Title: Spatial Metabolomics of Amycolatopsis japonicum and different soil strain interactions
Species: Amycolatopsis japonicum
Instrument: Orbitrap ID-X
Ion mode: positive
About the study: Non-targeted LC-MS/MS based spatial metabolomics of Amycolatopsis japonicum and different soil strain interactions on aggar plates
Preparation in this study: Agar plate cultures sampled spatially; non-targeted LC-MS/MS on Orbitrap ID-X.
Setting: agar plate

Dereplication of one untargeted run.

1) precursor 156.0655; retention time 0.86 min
strong (>30%): 82.065 [C5H8N+ (C2H2O3 lost)] 84.044 [C4H6NO+ (C3H4O2 lost)] 110.071
medium (5-30%): 55.054 [C4H7+ (C3H3NO3 lost)] 56.049 [C3H6N+ (C4H4O3 lost)] 68.049 [C4H6N+ (C3H4O3 lost)] 70.065 [C4H8N+ (C3H2O3 lost)] 83.060 84.080 [C5H10N+ (C2O3 lost)] 86.060 [C4H8NO+ (C3H2O2 lost)] 93.044 95.060 96.044 [C5H6NO+ (C2H4O2 lost)] 110.060 [C6H8NO+ (CH2O2 lost)] 128.070 [C6H10NO2+ (CO lost)] 156.065 [C7H10NO3+ (precursor)]
weak (<5%): 81.044 138.066
ID: Composition C7H10NO3+; not identified further.

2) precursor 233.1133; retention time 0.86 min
strong (>30%): 72.081 [C4H10N+ (C5H7NO5 lost)]
medium (5-30%): 55.054 [C4H7+ (C5H10N2O5 lost)] 84.044 [C4H6NO+ (C5H11NO4 lost)] 86.060 [C4H8NO+ (C5H9NO4 lost)] 86.096 [C5H12N+ (C4H5NO5 lost)] 128.071 [C6H10NO2+ (C3H7NO3 lost)]
weak (<5%): 56.049 70.065 84.081 88.039 130.050 156.066
ID: C9H17N2O5+; most likely C9H16N2O5 as [M+H]+. No structure assigned. Likely class: Carboxylic acids and derivatives.

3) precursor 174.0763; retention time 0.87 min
strong (>30%): 68.049 [C4H6N+ (C3H6O4 lost)] 82.065 [C5H8N+ (C2H4O4 lost)] 84.044 [C4H6NO+ (C3H6O3 lost)] 114.055 [C5H8NO2+ (C2H4O2 lost)] 128.070 [C6H10NO2+ (CH2O2 lost)]
medium (5-30%): 55.054 [C4H7+ (C3H5NO4 lost)] 56.049 [C3H6N+ (C4H6O4 lost)] 70.065 [C4H8N+ (C3H4O4 lost)] 71.068 85.028 [C4H5O2+ (C3H7NO2 lost)] 96.044 [C5H6NO+ (C2H6O3 lost)] 98.096 110.060 [C6H8NO+ (CH2O2 + H2O lost)] 116.070 [C5H10NO2+ (C2H2O2 lost)] 117.074 128.107 156.065 [C7H10NO3+ (H2O lost)]
weak (<5%): 100.075 [C5H10NO+ (C2H2O3 lost)]
ID: Composition C7H12NO4+; not identified further. Likely class: Carboxylic acids and derivatives.

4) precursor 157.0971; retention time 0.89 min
strong (>30%): 56.049 [C3H6N+ (C4H7NO2 lost)] 82.065 [C5H8N+ (C2H5NO2 lost)] 111.091 [C6H11N2+ (CH2O2 lost)] 157.097 [C7H13N2O2+ (precursor)]
medium (5-30%): 70.065 [C4H8N+ (C3H5NO2 lost)] 101.071 [C4H9N2O+ (C3H4O lost)]
weak (<5%): 72.081 73.076 84.044 84.081 98.060 115.086
ID: C7H13N2O2+; most likely C7H12N2O2 as [M+H]+. No structure assigned. Likely class: Carboxylic acids and derivatives.

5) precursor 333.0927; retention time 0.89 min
strong (>30%): 100.039 [C4H6NO2+] 142.050 [C6H8NO3+ (C6H9NO6 lost)] 160.060 [C6H10NO4+ (C6H7NO5 lost)]
medium (5-30%): 70.065 [C4H8N+] 82.065 [C5H8N+] 84.068 84.081 [C5H10N+] 114.055 [C5H8NO2+] 116.070 [C5H10NO2+] 127.123 128.071 [C6H10NO2+] 132.066 [C5H10NO3+] 188.079 215.103 [C9H15N2O4+ (C3H2O5 lost)] 217.119 [C9H17N2O4+ (C3O5 lost)] 255.062 [C10H11N2O6+ (C2H6O3 lost)] 259.093 [C10H15N2O6+ (C2H2O3 lost)] 305.099 [C11H17N2O8+ (CO lost)]
ID: C12H17N2O9+; most likely C12H16N2O9 as [M+H]+. No structure assigned.
Ranked candidates for C12H16N2O9 [M+H]+: 0.20 O=C(O)CC(C(=O)O)N1CCN(C(CC(=O)O)C(=O)O)C(=O)C1 (in silico); 0.80 something else

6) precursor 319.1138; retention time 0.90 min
strong (>30%): 100.039 [C4H6NO2+] 114.055 [C5H8NO2+] 142.050 [C6H8NO3+ (C6H11NO5 lost)] 160.060 [C6H10NO4+ (C6H9NO4 lost)]
medium (5-30%): 70.065 [C4H8N+] 72.044 [C3H6NO+] 72.081 [C4H10N+] 82.065 [C5H8N+] 84.044 [C4H6NO+] 84.080 [C5H10N+] 98.060 [C5H8NO+] 102.055 [C4H8NO2+] 110.071 116.070 [C5H10NO2+] 128.070 [C6H10NO2+ (C6H9NO6 lost)] 130.050 [C5H8NO3+ (C7H11NO5 lost)] 132.066 [C5H10NO3+ (C7H9NO5 lost)] 148.060 [C5H10NO4+ (C7H9NO4 lost)]
ID: Composition C12H19N2O8+; not identified further. Likely class: Carboxylic acids and derivatives.

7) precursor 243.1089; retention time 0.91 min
strong (>30%): 83.060 [C4H7N2+ (C5H8N2O4 lost)] 95.060 [C5H7N2+ (C4H8N2O4 lost)] 124.087 [C6H10N3+ (C3H5NO4 lost)] 136.087 [C7H10N3+ (C2H5NO4 lost)]
medium (5-30%): 56.049 [C3H6N+ (C6H9N3O4 lost)] 68.049 [C4H6N+ (C5H9N3O4 lost)] 70.065 [C4H8N+ (C5H7N3O4 lost)] 82.065 [C5H8N+ (C4H7N3O4 lost)] 84.044 [C4H6NO+ (C5H9N3O3 lost)] 84.080 [C5H10N+ (C4H5N3O4 lost)] 86.096 [C5H12N+ (C4H3N3O4 lost)] 98.984 107.060 [C6H7N2+ (C3H8N2O4 lost)] 110.071 [C5H8N3+ (C4H7NO4 lost)] 142.982 154.982 168.998 197.103 [C8H13N4O2+ (CH2O2 lost)]
ID: Composition C9H15N4O4+; not identified further. Likely class: Carboxylic acids and derivatives.

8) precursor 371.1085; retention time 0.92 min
strong (>30%): 84.044 [C4H6NO+] 126.055 [C6H8NO2+] 171.076 [C7H11N2O3+] 172.060 [C7H10NO4+ (C8H9NO5 lost)] 237.087 [C11H13N2O4+ (C4H6O5 lost)] 255.098 [C11H15N2O5+ (C4H4O4 lost)] 283.093 [C12H15N2O6+ (C3H4O3 lost)] 307.093 [C14H15N2O6+ (CH2O2 + H2O lost)] 353.098 [C15H17N2O8+ (H2O lost)]
medium (5-30%): 102.055 [C4H8NO2+] 130.050 [C5H8NO3+] 154.050 [C7H8NO3+] 177.066 [C9H9N2O2+ (C6H10O7 lost)] 178.050 [C9H8NO3+ (C6H11NO6 lost)] 209.092 [C10H13N2O3+ (C5H6O6 lost)] 223.072 [C10H11N2O4+ (C5H8O5 lost)] 261.087 [C13H13N2O4+ (C2H6O5 lost)] 301.103 [C12H17N2O7+ (C3H2O2 lost)]
ID: C15H19N2O9+; most likely C15H18N2O9 as [M+H]+. No structure assigned.

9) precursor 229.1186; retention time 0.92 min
strong (>30%): 70.065 [C4H8N+ (C6H9NO4 lost)] 72.081 [C4H10N+ (C6H7NO4 lost)] 84.044 [C4H6NO+ (C6H11NO3 lost)] 85.076 [C4H9N2+ (C6H8O4 lost)] 113.071 [C5H9N2O+ (C5H8O3 lost)] 154.982 155.082 [C7H11N2O2+ (C3H6O2 lost)] 183.077 [C8H11N2O3+ (C2H6O lost)]
medium (5-30%): 56.049 [C3H6N+ (C7H11NO4 lost)] 58.065 [C3H8N+ (C7H9NO4 lost)] 82.065 [C5H8N+ (C5H9NO4 lost)] 99.007 [C4H3O3+ (C6H14N2O lost)] 100.039 [C4H6NO2+ (C6H11NO2 lost)] 111.092 [C6H11N2+ (C4H6O4 lost)] 114.055 [C5H8NO2+ (C5H9NO2 lost)] 125.071 [C6H9N2O+ (C4H8O3 lost)] 139.087 [C7H11N2O+ (C3H6O3 lost)] 142.982
ID: Composition C10H17N2O4+; not identified further. Likely class: Carboxylic acids and derivatives.

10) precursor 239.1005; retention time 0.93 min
strong (>30%): 151.084 [C6H12N2NaO+ (C3H4O3 lost)] 239.100 [C9H16N2NaO4+ (precursor)]
medium (5-30%): 152.068 [C6H11NNaO2+ (C3H5NO2 lost)] 197.090 [C7H14N2NaO3+ (C2H2O lost)]
weak (<5%): 55.054 55.935 70.065 [C4H8N+ (C5H8NNaO4 lost)] 84.044 85.028 89.060 94.029 [C5H4NO+ (C4H12NNaO3 lost)] 118.065 171.922 180.061
ID: [M+Na]+ of C9H16N2O4: 2,5-Bis(acetylamino)pentanoic acid, CC(=O)NCCCC(NC(C)=O)C(=O)O. Likely class: Carboxylic acids and derivatives.
Ranked candidates for C9H16N2O4 [M+Na]+: 0.93 2,5-Bis(acetylamino)pentanoic acid, CC(=O)NCCCC(NC(C)=O)C(=O)O; 0.07 something else

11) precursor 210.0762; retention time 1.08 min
strong (>30%): 80.049 [C5H6N+ (C5H6O4 lost)] 85.028 [C4H5O2+ (C6H7NO2 lost)]
medium (5-30%): 57.033 [C3H5O+ (C7H7NO3 lost)] 70.065 [C4H8N+ (C6H4O4 lost)] 83.060 84.044 [C4H6NO+ (C6H6O3 lost)] 84.081 86.097 91.054 [C7H7+ (C3H5NO4 lost)] 95.060 96.064 110.071 124.087 157.846 164.070 [C9H10NO2+ (CH2O2 lost)] 210.077 [C10H12NO4+ (precursor)]
ID: Composition C10H12NO4+; not identified further.

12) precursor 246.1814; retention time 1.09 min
strong (>30%): 72.080 [C4H10N+ (C7H14N2O3 lost)] 84.044 [C4H6NO+ (C7H18N2O2 lost)] 84.081 [C5H10N+ (C6H14N2O3 lost)] 86.096 [C5H12N+ (C6H12N2O3 lost)] 130.050 [C5H8NO3+ (C6H16N2 lost)]
medium (5-30%): 55.054 [C4H7+ (C7H17N3O3 lost)] 56.049 [C3H6N+ (C8H18N2O3 lost)] 70.065 [C4H8N+ (C7H16N2O3 lost)] 86.060 [C4H8NO+ (C7H16N2O2 lost)] 87.055 [C3H7N2O+ (C8H17NO2 lost)] 112.076 [C6H10NO+ (C5H14N2O2 lost)] 126.091 [C7H12NO+ (C4H12N2O2 lost)] 129.102 [C6H13N2O+ (C5H11NO2 lost)] 130.086 [C6H12NO2+ (C5H12N2O lost)] 133.061 [C4H9N2O3+ (C7H15N lost)] 136.039 147.076 [C5H11N2O3+ (C6H13N lost)] 147.113 [C6H15N2O2+ (C5H9NO lost)]
ID: Composition C11H24N3O3+; not identified further. Likely class: Carboxylic acids and derivatives. May be an in-source fragment.
